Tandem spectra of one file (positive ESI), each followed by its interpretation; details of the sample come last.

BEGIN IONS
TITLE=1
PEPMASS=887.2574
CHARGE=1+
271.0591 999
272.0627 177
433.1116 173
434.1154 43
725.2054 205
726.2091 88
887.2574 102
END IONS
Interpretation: C42H47O21+; most likely C42H47O21 as [M]+. No structure assigned. Retention 3.8 min.
Possible structures for C42H47O21 [M]+ (probability): Pelargonidin 3-(4'''-p-coumarylrutinoside)-5-glucoside, CC1OC(OCC2OC(Oc3cc4c(OC5OC(CO)C(O)C(O)C5O)cc(O)cc4[o+]c3-c3ccc(O)cc3)C(O)C(O)C2O)C(O)C(O)C1OC(=O)C=Cc1ccc(O)cc1: 46% | something else: 54%
Annotated peaks: m/z 271.0591 C15H11O5+ | m/z 433.1116 C21H21O10+ | m/z 725.2054 C36H37O16+ (loss of C6H10O5) | m/z 887.2574 precursor

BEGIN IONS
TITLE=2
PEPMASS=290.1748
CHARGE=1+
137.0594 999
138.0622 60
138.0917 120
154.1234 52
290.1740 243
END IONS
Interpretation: The ion is C17H24NO3+. Likely class: Phenols. Retention 5.2 min.
Annotated peaks: m/z 137.0594 C8H9O2+ (loss of C9H15NO) | m/z 138.0917 C8H12NO+ (loss of C9H12O2) | m/z 154.1234 C9H16NO+ (loss of C8H8O2) | m/z 290.1740 precursor

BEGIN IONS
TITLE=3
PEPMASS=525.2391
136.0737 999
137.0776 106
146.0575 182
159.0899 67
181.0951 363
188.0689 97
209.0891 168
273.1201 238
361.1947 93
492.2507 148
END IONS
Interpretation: No confident match or formula. Retention 4.2 min.

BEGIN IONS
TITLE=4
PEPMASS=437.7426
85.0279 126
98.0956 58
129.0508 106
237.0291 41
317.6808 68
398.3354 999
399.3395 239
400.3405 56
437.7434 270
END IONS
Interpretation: Unknown. Retention 4.6 min.

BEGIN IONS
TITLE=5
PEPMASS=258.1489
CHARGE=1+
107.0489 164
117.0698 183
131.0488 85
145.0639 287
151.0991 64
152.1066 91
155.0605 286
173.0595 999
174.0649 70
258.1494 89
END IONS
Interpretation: The ion is C16H20NO2+. Retention 5.2 min.
Annotated peaks: m/z 107.0489 C7H7O+ (loss of C9H13NO) | m/z 117.0698 C9H9+ (loss of C7H11NO2) | m/z 131.0488 C9H7O+ (loss of C7H13NO) | m/z 145.0639 C10H9O+ (loss of C6H11NO) | m/z 152.1066 C9H14NO+ (loss of C7H6O) | m/z 173.0595 C11H9O2+ (loss of C5H11N) | m/z 258.1494 precursor

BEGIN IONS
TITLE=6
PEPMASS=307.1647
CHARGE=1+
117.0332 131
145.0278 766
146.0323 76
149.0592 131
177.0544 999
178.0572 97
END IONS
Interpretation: [M+H]+ of N-(4-acetamidobutyl)-3-(4-hydroxy-3-methoxyphenyl)prop-2-enamide (C16H22N2O4); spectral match. COc1cc(C=CC(=O)NCCCCNC(C)=O)ccc1O. Retention 3.7 min.
Annotated peaks: m/z 117.0332 C8H5O+ (loss of C8H18N2O3) | m/z 145.0278 C9H5O2+ (loss of C7H18N2O2) | m/z 149.0592 C9H9O2+ (piece *C=Cc1ccc(O)c(OC)c1) | m/z 177.0544 C10H9O3+ feruloyl acylium

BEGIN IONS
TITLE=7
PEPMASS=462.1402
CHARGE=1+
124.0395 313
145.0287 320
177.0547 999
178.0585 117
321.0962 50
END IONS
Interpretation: C22H24NO10+; most likely C22H23NO10 as [M+H]+. No structure assigned. Likely class: Cinnamic acids and derivatives. Retention 3.3 min.
Possible structures for C22H23NO10 [M+H]+ (probability): COc1cc(C=CC(=O)OCC2OC(OC(=O)c3cccnc3)C(O)C(O)C2O)ccc1O (in silico): 10% | COc1cc(C=CC(=O)OCC2OC([n+]3cccc(C(=O)[O-])c3)C(O)C(O)C2O)ccc1O (in silico): 6% | something else: 84%
Annotated peaks: m/z 124.0395 C6H6NO2+ | m/z 145.0287 C9H5O2+ | m/z 177.0547 C10H9O3+ | m/z 321.0962 C16H17O7+ (loss of C6H7NO3)

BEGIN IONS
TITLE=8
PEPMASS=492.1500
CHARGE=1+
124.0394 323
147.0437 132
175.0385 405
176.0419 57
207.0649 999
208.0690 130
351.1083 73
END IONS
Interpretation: C23H26NO11+; most likely C23H25NO11 as [M+H]+. No structure assigned. Retention 3.4 min.
Possible structures for C23H25NO11 [M+H]+ (probability): COc1cc(C=CC(=O)OCC2OC(OC(=O)c3cccnc3)C(O)C(O)C2O)cc(OC)c1O (in silico): 21% | something else: 79%
Annotated peaks: m/z 124.0394 C6H6NO2+ | m/z 147.0437 C9H7O2+ | m/z 175.0385 C10H7O3+ | m/z 207.0649 C11H11O4+ | m/z 351.1083 C17H19O8+ (loss of C6H7NO3)

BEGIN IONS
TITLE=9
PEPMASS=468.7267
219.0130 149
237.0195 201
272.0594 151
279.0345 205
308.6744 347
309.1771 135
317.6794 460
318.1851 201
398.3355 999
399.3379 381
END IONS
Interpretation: Unassigned. Retention 4.6 min.

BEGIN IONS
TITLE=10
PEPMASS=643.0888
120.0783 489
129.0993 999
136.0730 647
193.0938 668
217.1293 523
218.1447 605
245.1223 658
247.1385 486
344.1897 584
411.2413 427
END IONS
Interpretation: Not annotated. Retention 4.7 min.

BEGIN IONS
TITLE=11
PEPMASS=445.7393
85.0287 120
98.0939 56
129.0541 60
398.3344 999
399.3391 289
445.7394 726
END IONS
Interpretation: No annotation. Retention 4.6 min.

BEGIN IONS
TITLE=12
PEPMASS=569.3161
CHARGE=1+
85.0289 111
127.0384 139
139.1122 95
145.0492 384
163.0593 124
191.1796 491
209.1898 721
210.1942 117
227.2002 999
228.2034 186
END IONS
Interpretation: The ion is C26H49O13+. Retention 4.8 min.
Annotated peaks: m/z 85.0289 C4H5O2+ | m/z 127.0384 C6H7O3+ | m/z 139.1122 C9H15O+ | m/z 145.0492 C6H9O4+ | m/z 163.0593 C6H11O5+ | m/z 191.1796 C14H23+ | m/z 209.1898 C14H25O+ | m/z 227.2002 C14H27O2+

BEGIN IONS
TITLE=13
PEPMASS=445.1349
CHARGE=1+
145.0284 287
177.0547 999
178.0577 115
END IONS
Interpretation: C19H25O12+; most likely C19H24O12 as [M+H]+. No structure assigned. Retention 3.5 min.
Annotated peaks: m/z 145.0284 C9H5O2+ | m/z 177.0547 C10H9O3+

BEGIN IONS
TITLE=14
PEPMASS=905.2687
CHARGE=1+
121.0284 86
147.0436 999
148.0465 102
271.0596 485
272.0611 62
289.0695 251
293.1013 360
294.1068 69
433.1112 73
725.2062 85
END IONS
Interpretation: C42H49O22+; most likely C42H48O22 as [M+H]+. No structure assigned. Retention 3.8 min.
Possible structures for C42H48O22 [M+H]+ (probability): CC1OC(OCC2OC(OC3=C(c4ccc(O)c(O)c4)OC4=CC(O)C=C(OC5OC(CO)C(O)C(O)C5O)C4=C3)C(O)C(O)C2O)C(O)C(O)C1OC(=O)C=Cc1ccc(O)cc1 (in silico): 13% | something else: 87%
Annotated peaks: m/z 121.0284 C7H5O2+ | m/z 147.0436 C9H7O2+ | m/z 271.0596 C15H11O5+ | m/z 289.0695 C15H13O6+ | m/z 293.1013 C15H17O6+ | m/z 433.1112 C21H21O10+ | m/z 725.2062 C36H37O16+ (loss of C6H12O6)

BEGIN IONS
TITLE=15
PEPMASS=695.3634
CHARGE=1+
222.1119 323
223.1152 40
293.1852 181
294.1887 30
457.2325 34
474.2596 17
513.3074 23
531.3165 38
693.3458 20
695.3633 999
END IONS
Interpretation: C37H51N4O9+; most likely C37H50N4O9 as [M+H]+. No structure assigned. Retention 3.7 min.
Possible structures for C37H50N4O9 [M+H]+ (probability): NCCCN(CCCCN(CCCNC(=O)CCc1ccc(O)c(O)c1)C(=O)CCc1ccc(O)c(O)c1)C(=O)CCc1ccc(O)c(O)c1: 19% | O=C(CCc1ccc(O)c(O)c1)NCCCNCCCCN(CCCNC(=O)CCc1ccc(O)c(O)c1)C(=O)CCc1ccc(O)c(O)c1 (in silico): 19% | something else: 62%
Annotated peaks: m/z 222.1119 C12H16NO3+ | m/z 293.1852 C16H25N2O3+ | m/z 457.2325 C25H33N2O6+ | m/z 474.2596 C25H36N3O6+ | m/z 531.3165 C28H43N4O6+ (loss of C9H8O3) | m/z 695.3633 precursor

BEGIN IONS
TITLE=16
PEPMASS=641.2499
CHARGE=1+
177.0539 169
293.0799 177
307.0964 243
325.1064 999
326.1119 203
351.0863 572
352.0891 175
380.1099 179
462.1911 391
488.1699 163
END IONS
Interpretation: C36H37N2O9+; most likely C36H36N2O9 as [M+H]+. No structure assigned. Retention 4.9 min.
Possible structures for C36H36N2O9 [M+H]+ (probability): COc1cc(C2Oc3c(OC)cc(C=CC(=O)NCCc4ccc(O)cc4)cc3C2C(=O)NCC(O)c2ccc(O)cc2)ccc1O (in silico): 15% | something else: 85%
Annotated peaks: m/z 177.0539 C10H9O3+ | m/z 293.0799 C18H13O4+ | m/z 307.0964 C19H15O4+ | m/z 325.1064 C19H17O5+ | m/z 351.0863 C20H15O6+ | m/z 380.1099 C18H20O9+• | m/z 462.1911 C27H28NO6+ (loss of C9H9NO3) | m/z 488.1699 C28H26NO7+ (loss of C8H11NO2)

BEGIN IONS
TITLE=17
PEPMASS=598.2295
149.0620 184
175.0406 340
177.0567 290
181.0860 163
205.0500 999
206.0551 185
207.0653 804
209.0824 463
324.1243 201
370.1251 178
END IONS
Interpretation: Unknown. Retention 5.0 min.

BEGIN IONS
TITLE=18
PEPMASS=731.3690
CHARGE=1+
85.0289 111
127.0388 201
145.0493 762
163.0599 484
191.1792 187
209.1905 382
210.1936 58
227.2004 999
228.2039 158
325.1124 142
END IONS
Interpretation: The ion is C32H59O18+. Retention 4.8 min.
Annotated peaks: m/z 85.0289 C4H5O2+ | m/z 127.0388 C6H7O3+ | m/z 145.0493 C6H9O4+ | m/z 163.0599 C6H11O5+ | m/z 191.1792 C14H23+ | m/z 209.1905 C14H25O+ | m/z 227.2004 C14H27O2+ | m/z 325.1124 C12H21O10+

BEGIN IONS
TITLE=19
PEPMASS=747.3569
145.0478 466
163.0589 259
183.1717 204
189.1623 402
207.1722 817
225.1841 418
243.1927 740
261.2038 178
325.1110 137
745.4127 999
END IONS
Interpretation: No confident match or formula. Retention 4.1 min.

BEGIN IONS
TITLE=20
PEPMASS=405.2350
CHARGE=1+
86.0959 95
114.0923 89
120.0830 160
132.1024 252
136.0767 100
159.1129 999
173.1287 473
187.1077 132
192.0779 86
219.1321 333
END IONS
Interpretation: C17H33N4O7+; most likely C17H32N4O7 as [M+H]+. No structure assigned. Likely class: Polypeptides. Retention 3.2 min.
Possible structures for C17H32N4O7 [M+H]+ (probability): CC(C)CC(NC(=O)C(CO)NC(=O)C(NC(=O)C(N)CO)C(C)C)C(=O)O (in silico): 16% | CCC(C)C(NC(=O)C(CO)NC(=O)C(NC(=O)C(N)CO)C(C)C)C(=O)O (in silico): 6% | something else: 78%
Annotated peaks: m/z 86.0959 C5H12N+ | m/z 114.0923 C6H12NO+ | m/z 132.1024 C6H14NO2+ | m/z 136.0767 C8H10NO+ | m/z 159.1129 C7H15N2O2+ | m/z 173.1287 C8H17N2O2+ | m/z 187.1077 C8H15N2O3+

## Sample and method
Source given for the study: food metagenome
Acquired on: maXis
Preparation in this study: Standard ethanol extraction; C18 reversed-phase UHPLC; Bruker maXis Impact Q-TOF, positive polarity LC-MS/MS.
Study design: Global FoodOmics survey of metabolites in many fruits and vegetables, extracted with ethanol. Each run is a different food item, with no experimental treatment groups, plus blanks and a standard mix.
This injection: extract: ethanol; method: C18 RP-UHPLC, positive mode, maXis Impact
Study: GFOP - Food - Plate12 fruit vegetable
MassIVE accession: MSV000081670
